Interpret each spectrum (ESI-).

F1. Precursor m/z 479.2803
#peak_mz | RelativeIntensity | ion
479.2805 | 100 | C30H39O5- precursor
435.2906 | 66 | C29H39O3- (CO2 lost)
138.0688 | 13 | C8H10O2-•
391.3011 | 9 | C28H39O- (C2O4 lost)
436.2935 | 8 | 
461.2693 | 7 | C30H37O4- (H2O lost)
417.2792 | 4 | 
373.2897 | 2 | 
139.0766 | 2 | 
83.0503 | 1 | 
123.0820 | 1 | 
59.9851 | 1 | 
283.2080 | 1 | 
377.2496 | 1 | 
462.2748 | 1 | 
105.0710 | 1 | 
103.9015 | 1 | 
363.2305 | 1 | 
50.0675 | 1 | 
229.2446 | 1 | 
88.8986 | 1 | 
166.0934 | 1 | 
Interpretation: Composition C30H39O5-; not identified further. (p = 1.00). Energy setting: 27.5.

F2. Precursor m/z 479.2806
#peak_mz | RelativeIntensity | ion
479.2808 | 100 | C30H39O5- precursor
435.2917 | 13 | C29H39O3- (CO2 lost)
391.3012 | 7 | C28H39O- (C2O4 lost)
138.0688 | 3 | C8H10O2-•
189.1292 | 2 | C13H17O-
373.2912 | 2 | C28H37-
436.2958 | 2 | 
57.0346 | 1 | C3H5O-
177.1282 | 1 | C12H17O-
417.2805 | 1 | C29H37O2- (CH2O3 lost)
69.0346 | 1 | C4H5O-
107.0869 | 1 | C8H11-
121.1026 | 1 | C9H13-
147.0818 | 1 | C10H11O-
377.2485 | 1 | C26H33O2-
59.9853 | 1 | 
121.0660 | 1 | C8H9O-
139.0766 | 1 | C8H11O2-
257.1910 | 1 | C18H25O-
107.0505 | 1 | C7H7O-
119.0868 | 1 | C9H11-
83.0503 | 1 | C5H7O-
149.0975 | 1 | C10H13O-
229.1585 | 1 | 
297.2234 | 1 | C21H29O-
392.3048 | 1 | 
109.0660 | 1 | C7H9O-
137.0607 | 1 | C8H9O2-
Interpretation: Composition C30H39O5-; not identified further. (p = 0.99). Energy setting: 27.5.

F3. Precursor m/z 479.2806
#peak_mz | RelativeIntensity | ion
479.2806 | 100 | C30H39O5- precursor
435.2908 | 88 | C29H39O3- (CO2 lost)
138.0689 | 14 | C8H10O2-•
436.2942 | 11 | 
391.3012 | 10 | C28H39O- (C2O4 lost)
461.2703 | 8 | C30H37O4- (H2O lost)
417.2802 | 5 | C29H37O2- (CH2O3 lost)
373.2914 | 2 | 
139.0765 | 2 | 
111.0453 | 2 | 
59.9853 | 2 | 
83.0505 | 1 | 
123.0819 | 1 | 
392.3065 | 1 | 
105.0713 | 1 | 
297.2233 | 1 | 
327.1959 | 1 | 
462.2750 | 1 | 
57.0347 | 1 | 
Interpretation: Composition C30H39O5-; not identified further. (p = 1.00). Energy setting: 27.5.

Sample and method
Source given for the study: Schisandra chinensis
Instrument: Q Exactive
Study: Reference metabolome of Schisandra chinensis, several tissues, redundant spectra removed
